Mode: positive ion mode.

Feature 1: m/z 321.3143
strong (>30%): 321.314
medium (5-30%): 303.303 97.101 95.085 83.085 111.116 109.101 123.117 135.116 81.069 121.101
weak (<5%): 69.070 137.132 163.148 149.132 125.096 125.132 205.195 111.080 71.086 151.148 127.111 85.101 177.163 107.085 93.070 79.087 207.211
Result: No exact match. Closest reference: FA 18:1 ([M+H-H2O]+ 265.2526), shifted by +56.0626 (+C4H8). (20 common, 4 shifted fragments) That gives C22H41O+. Likely change: C4H8 more (longer chain). The scaffold is a hypothesis. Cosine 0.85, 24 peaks. Retention 11.5 min.
Fragment ions: 69.070 = C5H9+; 71.086 = C5H11+; 81.069 = C6H9+; 83.085 = C6H11+; 85.101 = C6H13+; 93.070 = C7H9+; 95.085 = C7H11+; 97.101 = C7H13+; 107.085 = C8H11+; 109.101 = C8H13+; 111.080 = C7H11O+; 111.116 = C8H15+; 121.101 = C9H13+; 123.117 = C9H15+ (loss of C13H26O); 125.096 = C8H13O+ (loss of C14H28); 125.132 = C9H17+ (loss of C13H24O); 127.111 = C8H15O+ (loss of C14H26); 135.116 = C10H15+ (loss of C12H26O); 137.132 = C10H17+ (loss of C12H24O); 149.132 = C11H17+ (loss of C11H24O); 151.148 = C11H19+ (loss of C11H22O); 163.148 = C12H19+ (loss of C10H22O); 177.163 = C13H21+ (loss of C9H20O); 205.195 = C15H25+ (loss of C7H16O); 303.303 = C22H39+ (loss of H2O); 321.314 = C22H41O+ (precursor)

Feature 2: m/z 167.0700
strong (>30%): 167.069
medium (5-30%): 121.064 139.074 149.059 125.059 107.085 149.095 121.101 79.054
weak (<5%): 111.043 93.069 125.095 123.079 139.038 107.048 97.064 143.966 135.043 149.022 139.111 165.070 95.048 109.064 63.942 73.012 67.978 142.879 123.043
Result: Ion formula C9H11O3+; adduct and structure open. Estimated probability 1.00. Retention 15.9 min.
Fragment ions: 79.054 = C6H7+ (loss of C3H4O3); 93.069 = C7H9+ (loss of C2H2O3); 95.048 = C6H7O+ (loss of C3H4O2); 97.064 = C6H9O+ (loss of C3H2O2); 107.048 = C7H7O+ (loss of C2H4O2); 109.064 = C7H9O+ (loss of C2H2O2); 111.043 = C6H7O2+ (loss of C3H4O); 121.064 = C8H9O+ (loss of CH2O2); 123.043 = C7H7O2+ (loss of C2H4O); 123.079 = C8H11O+ (loss of CO2); 125.059 = C7H9O2+ (loss of C2H2O); 135.043 = C8H7O2+ (loss of CH4O); 139.038 = C7H7O3+ (loss of C2H4); 139.074 = C8H11O2+ (loss of CO); 149.059 = C9H9O2+ (loss of H2O); 167.069 = C9H11O3+ (precursor)

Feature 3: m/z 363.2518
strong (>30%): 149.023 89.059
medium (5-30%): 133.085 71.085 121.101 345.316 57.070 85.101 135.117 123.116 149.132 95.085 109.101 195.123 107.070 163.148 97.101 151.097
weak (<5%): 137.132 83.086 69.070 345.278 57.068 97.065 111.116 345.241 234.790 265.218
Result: Likely formula C22H34O4 ([M+H]+, ion C22H35O4+). Estimated probability 0.96. Retention 10.9 min.
Fragment ions: 57.070 = C4H9+; 69.070 = C5H9+; 71.085 = C5H11+; 83.086 = C6H11+; 85.101 = C6H13+; 95.085 = C7H11+; 97.101 = C7H13+; 107.070 = C4H11O3+; 109.101 = C8H13+; 121.101 = C9H13+; 123.116 = C9H15+; 135.117 = C10H15+; 137.132 = C10H17+; 149.023 = C8H5O3+; 149.132 = C11H17+; 163.148 = C12H19+

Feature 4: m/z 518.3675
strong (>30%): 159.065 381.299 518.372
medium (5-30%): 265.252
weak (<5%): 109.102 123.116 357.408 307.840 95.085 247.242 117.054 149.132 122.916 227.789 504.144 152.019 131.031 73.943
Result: Likely formula C27H48O8 ([M+NH4]+, ion C27H52NO8+). Estimated probability 0.98. Retention 10.8 min.
Chance of each structure for C27H48O8 [M+NH4]+: 2,3-diacetyloxypropyl 12-acetyloxyoctadecanoate, CCCCCCC(CCCCCCCCCCC(=O)OCC(COC(C)=O)OC(C)=O)OC(C)=O 0.45; 1,3-diacetyloxypropan-2-yl 12-acetyloxyoctadecanoate, CCCCCCC(CCCCCCCCCCC(=O)OC(COC(C)=O)COC(C)=O)OC(C)=O 0.07; CCCCCCCC(CCCCCCCCCC(=O)OCC(COC(C)=O)OC(C)=O)OC(C)=O 0.06; 2,3-diacetyloxypropyl 9-acetyloxyoctadecanoate, CCCCCCCCCC(CCCCCCCC(=O)OCC(COC(C)=O)OC(C)=O)OC(C)=O 0.04; 1,3-diacetyloxypropan-2-yl 10-acetyloxyoctadecanoate, CCCCCCCCC(CCCCCCCCC(=O)OC(COC(C)=O)COC(C)=O)OC(C)=O 0.03; something else 0.35
Fragment ions: 109.102 = C8H13+; 159.065 = C7H11O4+; 265.252 = C18H33O+; 381.299 = C23H41O4+ (loss of C4H11NO4); 518.372 = C27H52NO8+ (precursor)

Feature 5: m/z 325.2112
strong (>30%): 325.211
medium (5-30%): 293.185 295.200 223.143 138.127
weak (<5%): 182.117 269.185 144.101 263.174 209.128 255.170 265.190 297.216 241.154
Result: Ion formula C17H29N2O4+; adduct and structure open. Estimated probability 0.99. Retention 11.0 min.
Fragment ions: 138.127 = C9H16N+ (loss of C8H13NO4); 144.101 = C7H14NO2+ (loss of C10H15NO2); 182.117 = C10H16NO2+ (loss of C7H13NO2); 223.143 = C12H19N2O2+ (loss of C5H10O2); 263.174 = C15H23N2O2+ (loss of C2H6O2); 269.185 = C14H25N2O3+ (loss of C3H4O); 293.185 = C16H25N2O3+ (loss of CH4O); 295.200 = C16H27N2O3+ (loss of CH2O); 325.211 = C17H29N2O4+ (precursor)

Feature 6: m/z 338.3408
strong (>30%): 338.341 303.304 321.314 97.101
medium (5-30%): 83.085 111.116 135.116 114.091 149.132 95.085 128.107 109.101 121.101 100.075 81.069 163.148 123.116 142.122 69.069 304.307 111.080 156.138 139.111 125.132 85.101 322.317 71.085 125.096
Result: [M+H]+ of FA 22:1 amide, C22H43NO; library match, given at the level the spectrum supports. Double-bond position and branching are not determined. Retention 11.5 min.
Fragment ions: 81.069 = C6H9+; 83.085 = C6H11+; 85.101 = C6H13+; 95.085 = C7H11+; 97.101 = C7H13+; 100.075 = C5H10NO+; 109.101 = C8H13+; 111.080 = C7H11O+; 111.116 = C8H15+; 114.091 = C6H12NO+; 121.101 = C9H13+; 123.116 = C9H15+; 125.096 = C8H13O+; 125.132 = C9H17+; 128.107 = C7H14NO+; 135.116 = C10H15+; 139.111 = C9H15O+ (loss of C13H29N); 142.122 = C8H16NO+ (loss of C14H28); 149.132 = C11H17+ (loss of C11H27NO); 156.138 = C9H18NO+ (loss of C13H26); 163.148 = C12H19+ (loss of C10H25NO); 303.304 = C22H39+ (loss of H2O + NH3); 321.314 = C22H41O+ (loss of NH3); 338.341 = C22H44NO+ (precursor)

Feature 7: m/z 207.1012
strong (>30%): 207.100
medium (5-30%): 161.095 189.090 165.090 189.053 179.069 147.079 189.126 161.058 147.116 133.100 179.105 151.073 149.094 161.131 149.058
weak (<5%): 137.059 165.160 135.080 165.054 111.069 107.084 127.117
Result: Ion formula C12H15O3+; adduct and structure open. Estimated probability 1.00. Retention 15.8 min.
Fragment ions: 107.084 = C8H11+ (loss of C4H4O3); 133.100 = C10H13+ (loss of C2H2O3); 135.080 = C9H11O+ (loss of C3H4O2); 137.059 = C8H9O2+ (loss of C4H6O); 147.079 = C10H11O+ (loss of C2H4O2); 161.058 = C10H9O2+ (loss of C2H6O); 161.095 = C11H13O+ (loss of CH2O2); 165.054 = C9H9O3+ (loss of C3H6); 165.090 = C10H13O2+ (loss of C2H2O); 179.069 = C10H11O3+ (loss of C2H4); 189.090 = C12H13O2+ (loss of H2O); 207.100 = C12H15O3+ (precursor)

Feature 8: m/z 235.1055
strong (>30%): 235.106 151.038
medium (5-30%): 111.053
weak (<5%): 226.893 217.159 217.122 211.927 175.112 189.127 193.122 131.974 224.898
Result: No annotation. Retention 14.2 min.

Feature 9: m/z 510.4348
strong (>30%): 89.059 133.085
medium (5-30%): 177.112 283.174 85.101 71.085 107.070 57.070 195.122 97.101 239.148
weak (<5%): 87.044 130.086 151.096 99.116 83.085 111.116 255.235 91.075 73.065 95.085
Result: Likely formula C27H56O7 ([M+NH4]+, ion C27H60NO7+). Estimated probability 0.95. Retention 10.9 min.
Chance of each structure for C27H56O7 [M+NH4]+: CCCCCCCCCCCCCCCOCCOCCOCCOCCOCCOCCO 0.50; something else 0.50
Fragment ions: 57.070 = C4H9+; 71.085 = C5H11+; 85.101 = C6H13+; 87.044 = C4H7O2+; 97.101 = C7H13+; 107.070 = C4H11O3+; 195.122 = C8H19O5+; 239.148 = C10H23O6+; 283.174 = C12H27O7+

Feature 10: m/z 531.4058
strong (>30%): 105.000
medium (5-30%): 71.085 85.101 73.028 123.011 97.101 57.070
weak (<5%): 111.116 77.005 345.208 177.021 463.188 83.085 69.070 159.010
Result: [M+H]+ of C30H58O5S; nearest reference O=C(CCSCCC(=O)OCCCCCCC(O)CCCCC)OCCCCCCCCCCCC, or a close isomer. Chain isomers are possible. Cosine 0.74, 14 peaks. Retention 12.3 min.
Fragment ions: 71.085 = C5H11+; 73.028 = C3H5O2+; 77.005 = C2H5OS+; 83.085 = C6H11+; 85.101 = C6H13+; 97.101 = C7H13+; 105.000 = C3H5O2S+; 111.116 = C8H15+; 123.011 = C3H7O3S+; 159.010 = C6H7O3S+; 177.021 = C6H9O4S+; 345.208 = C18H33O4S+ (loss of C12H26O)

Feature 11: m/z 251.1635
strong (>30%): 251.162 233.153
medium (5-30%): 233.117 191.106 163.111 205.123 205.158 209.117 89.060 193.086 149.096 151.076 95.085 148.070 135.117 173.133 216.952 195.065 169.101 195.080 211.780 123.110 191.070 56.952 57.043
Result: Ion formula C15H23O3+; adduct and structure open. Estimated probability 0.98. Retention 14.8 min.
Chance of each structure for C15H22O3 [M+H]+: Samboginone, (rel)-, CC1=C2C(=O)C(C(C)C)CC(O)C2(C)C(=O)CC1 0.13; 1-hydroxyacoronene, CC1=CCC2(CC1=O)C(C)CC(=O)C2(O)C(C)C 0.07; something else 0.80
Fragment ions: 95.085 = C7H11+ (loss of C8H12O3); 135.117 = C10H15+ (loss of C5H8O3); 149.096 = C10H13O+ (loss of C5H10O2); 163.111 = C11H15O+ (loss of C4H8O2); 173.133 = C13H17+ (loss of C2H6O3); 191.106 = C12H15O2+ (loss of C3H8O); 205.158 = C14H21O+ (loss of CH2O2); 209.117 = C12H17O3+ (loss of C3H6); 233.153 = C15H21O2+ (loss of H2O); 251.162 = C15H23O3+ (precursor)

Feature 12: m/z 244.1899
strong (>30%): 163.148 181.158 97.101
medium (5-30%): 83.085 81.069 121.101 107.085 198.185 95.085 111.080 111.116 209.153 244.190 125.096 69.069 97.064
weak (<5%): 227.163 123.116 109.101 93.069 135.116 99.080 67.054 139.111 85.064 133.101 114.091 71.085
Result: Ion formula C13H26NO3+; adduct and structure open. Estimated probability 1.00. Retention 10.8 min.
Fragment ions: 69.069 = C5H9+ (loss of C8H17NO3); 81.069 = C6H9+ (loss of C7H17NO3); 83.085 = C6H11+ (loss of C7H15NO3); 93.069 = C7H9+ (loss of C6H17NO3); 95.085 = C7H11+ (loss of C6H15NO3); 97.064 = C6H9O+ (loss of C7H17NO2); 97.101 = C7H13+ (loss of C6H13NO3); 107.085 = C8H11+ (loss of C5H15NO3); 109.101 = C8H13+ (loss of C5H13NO3); 111.080 = C7H11O+ (loss of C6H15NO2); 111.116 = C8H15+ (loss of C5H11NO3); 121.101 = C9H13+ (loss of C4H13NO3); 123.116 = C9H15+ (loss of C4H11NO3); 125.096 = C8H13O+ (loss of C5H13NO2); 163.148 = C12H19+ (loss of CH7NO3); 181.158 = C12H21O+ (loss of CH5NO2); 198.185 = C12H24NO+ (loss of CH2O2); 209.153 = C13H21O2+ (loss of H2O + NH3); 227.163 = C13H23O3+ (loss of NH3); 244.190 = C13H26NO3+ (precursor)

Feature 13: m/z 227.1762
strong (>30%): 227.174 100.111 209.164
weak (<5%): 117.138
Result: Not annotated. Retention 15.8 min.

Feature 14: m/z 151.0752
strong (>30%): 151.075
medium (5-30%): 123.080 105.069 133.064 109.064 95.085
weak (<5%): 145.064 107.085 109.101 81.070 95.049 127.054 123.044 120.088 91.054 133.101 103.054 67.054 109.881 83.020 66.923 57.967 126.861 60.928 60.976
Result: Ion formula C9H11O2+; adduct and structure open. Estimated probability 1.00. Retention 15.1 min.
Fragment ions: 67.054 = C5H7+ (loss of C4H4O2); 81.070 = C6H9+ (loss of C3H2O2); 91.054 = C7H7+ (loss of C2H4O2); 95.049 = C6H7O+ (loss of C3H4O); 95.085 = C7H11+ (loss of C2O2); 103.054 = C8H7+ (loss of CH4O2); 105.069 = C8H9+ (loss of CH2O2); 107.085 = C8H11+ (loss of CO2); 109.064 = C7H9O+ (loss of C2H2O); 123.044 = C7H7O2+ (loss of C2H4); 123.080 = C8H11O+ (loss of CO); 133.064 = C9H9O+ (loss of H2O); 151.075 = C9H11O2+ (precursor)

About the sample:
Source given for the study: environmental samples
MS platform: LTQ Orbitrap Elite
Material: sea spray aerosol on filter
Dataset: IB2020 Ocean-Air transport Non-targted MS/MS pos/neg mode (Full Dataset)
